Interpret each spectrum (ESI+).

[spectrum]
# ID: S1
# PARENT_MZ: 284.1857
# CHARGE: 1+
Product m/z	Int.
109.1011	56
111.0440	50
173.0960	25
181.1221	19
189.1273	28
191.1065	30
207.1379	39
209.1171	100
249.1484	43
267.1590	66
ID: Likely formula C15H22O4 ([M+NH4]+, ion C15H26NO4+). It comes off at 409 s.

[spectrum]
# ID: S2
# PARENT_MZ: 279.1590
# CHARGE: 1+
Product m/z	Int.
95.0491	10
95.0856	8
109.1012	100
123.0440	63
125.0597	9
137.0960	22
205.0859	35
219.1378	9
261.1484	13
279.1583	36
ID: The ion is C16H23O4+. It comes off at 410 s.

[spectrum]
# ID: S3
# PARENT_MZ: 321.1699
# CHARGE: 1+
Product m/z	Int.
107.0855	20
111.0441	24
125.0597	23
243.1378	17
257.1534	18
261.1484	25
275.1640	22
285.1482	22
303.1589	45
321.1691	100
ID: The ion is C18H25O5+. It comes off at 411 s.

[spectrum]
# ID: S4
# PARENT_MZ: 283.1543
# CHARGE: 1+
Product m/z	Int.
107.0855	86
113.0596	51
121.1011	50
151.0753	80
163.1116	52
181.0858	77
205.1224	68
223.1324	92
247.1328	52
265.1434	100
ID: The ion is C15H23O5+. It comes off at 412 s.

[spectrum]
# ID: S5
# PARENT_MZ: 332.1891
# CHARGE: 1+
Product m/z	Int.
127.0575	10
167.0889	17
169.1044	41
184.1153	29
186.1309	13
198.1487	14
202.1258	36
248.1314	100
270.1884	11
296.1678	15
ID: Likely formula C16H29NO4S ([M+H]+, ion C16H30NO4S+). It comes off at 412 s.

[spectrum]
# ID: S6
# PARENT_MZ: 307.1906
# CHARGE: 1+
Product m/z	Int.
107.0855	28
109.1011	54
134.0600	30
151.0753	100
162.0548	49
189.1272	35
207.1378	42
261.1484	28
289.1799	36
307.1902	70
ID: The ion is C18H27O4+. It comes off at 412 s.

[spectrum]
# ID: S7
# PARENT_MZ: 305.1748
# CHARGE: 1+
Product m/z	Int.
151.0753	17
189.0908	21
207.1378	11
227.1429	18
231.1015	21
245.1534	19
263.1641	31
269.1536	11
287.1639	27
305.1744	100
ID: The ion is C18H25O4+. It comes off at 413 s.

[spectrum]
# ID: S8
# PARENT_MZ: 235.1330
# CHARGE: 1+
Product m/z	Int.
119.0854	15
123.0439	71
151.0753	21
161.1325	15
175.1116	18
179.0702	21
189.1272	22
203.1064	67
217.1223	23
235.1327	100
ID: The ion is C14H19O3+. It comes off at 413 s.

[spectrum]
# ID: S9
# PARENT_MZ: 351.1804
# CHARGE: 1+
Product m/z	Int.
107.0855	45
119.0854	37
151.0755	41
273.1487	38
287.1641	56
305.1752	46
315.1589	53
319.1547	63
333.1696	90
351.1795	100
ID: The ion is C19H27O6+. It comes off at 414 s.

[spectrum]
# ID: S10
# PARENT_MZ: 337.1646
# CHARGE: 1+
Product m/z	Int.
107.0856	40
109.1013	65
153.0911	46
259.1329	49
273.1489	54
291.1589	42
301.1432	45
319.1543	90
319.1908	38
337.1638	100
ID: The ion is C18H25O6+. It comes off at 415 s.

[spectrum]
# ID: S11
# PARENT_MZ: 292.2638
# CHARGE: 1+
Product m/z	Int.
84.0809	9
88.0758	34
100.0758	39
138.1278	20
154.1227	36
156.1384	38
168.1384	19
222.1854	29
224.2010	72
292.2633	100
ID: The ion is C19H34NO+. It comes off at 416 s.

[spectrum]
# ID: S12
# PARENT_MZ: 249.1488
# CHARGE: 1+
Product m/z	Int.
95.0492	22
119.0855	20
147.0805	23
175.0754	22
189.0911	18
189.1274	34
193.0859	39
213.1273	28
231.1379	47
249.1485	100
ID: The ion is C15H21O3+. It comes off at 416 s.

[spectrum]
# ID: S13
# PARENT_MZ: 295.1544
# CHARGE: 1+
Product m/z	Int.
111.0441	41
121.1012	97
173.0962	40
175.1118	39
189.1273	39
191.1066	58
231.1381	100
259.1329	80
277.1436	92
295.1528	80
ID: Likely formula C16H22O5 ([M+H]+, ion C16H23O5+). It comes off at 416 s.

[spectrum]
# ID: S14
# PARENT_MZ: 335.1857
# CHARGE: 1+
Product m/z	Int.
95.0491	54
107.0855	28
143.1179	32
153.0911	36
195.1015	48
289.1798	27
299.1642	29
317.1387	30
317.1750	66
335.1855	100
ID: The ion is C19H27O5+. It comes off at 417 s.

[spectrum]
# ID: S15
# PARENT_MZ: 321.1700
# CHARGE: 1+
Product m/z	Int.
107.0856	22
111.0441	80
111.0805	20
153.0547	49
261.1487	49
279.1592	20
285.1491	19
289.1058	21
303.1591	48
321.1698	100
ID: The ion is C18H25O5+. It comes off at 417 s.

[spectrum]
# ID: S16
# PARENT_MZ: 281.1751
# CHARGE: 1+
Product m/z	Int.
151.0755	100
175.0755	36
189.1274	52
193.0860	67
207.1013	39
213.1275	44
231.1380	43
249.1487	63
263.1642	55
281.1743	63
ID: Likely formula C16H24O4 ([M+H]+, ion C16H25O4+). It comes off at 419 s.

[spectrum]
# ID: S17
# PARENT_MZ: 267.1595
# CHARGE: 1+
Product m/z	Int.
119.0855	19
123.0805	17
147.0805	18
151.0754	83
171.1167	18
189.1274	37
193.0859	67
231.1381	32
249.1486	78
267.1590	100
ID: Likely formula C15H22O4 ([M+H]+, ion C15H23O4+). It comes off at 420 s.

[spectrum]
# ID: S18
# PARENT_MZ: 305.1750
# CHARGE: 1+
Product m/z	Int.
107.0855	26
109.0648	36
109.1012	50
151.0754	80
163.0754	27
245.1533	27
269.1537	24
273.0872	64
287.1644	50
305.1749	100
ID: The ion is C18H25O4+. It comes off at 421 s.

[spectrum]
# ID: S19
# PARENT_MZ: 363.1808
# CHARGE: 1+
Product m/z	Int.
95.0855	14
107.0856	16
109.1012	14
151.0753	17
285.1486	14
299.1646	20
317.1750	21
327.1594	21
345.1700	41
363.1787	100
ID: The ion is C20H27O6+. It comes off at 421 s.

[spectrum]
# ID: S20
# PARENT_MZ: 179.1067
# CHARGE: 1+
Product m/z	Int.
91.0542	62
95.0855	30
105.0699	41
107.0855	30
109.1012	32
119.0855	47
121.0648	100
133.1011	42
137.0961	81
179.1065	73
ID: The ion is C11H15O2+. It comes off at 421 s.

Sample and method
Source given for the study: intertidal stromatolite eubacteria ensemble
Mass spectrometer: Q Exactive
Preparation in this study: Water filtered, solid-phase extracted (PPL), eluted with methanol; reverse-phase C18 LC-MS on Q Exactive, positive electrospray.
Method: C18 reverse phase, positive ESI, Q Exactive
Extract: methanol (100%)
Material: pool water (dissolved organic matter)
Setting: marine water
Site: S9
Project: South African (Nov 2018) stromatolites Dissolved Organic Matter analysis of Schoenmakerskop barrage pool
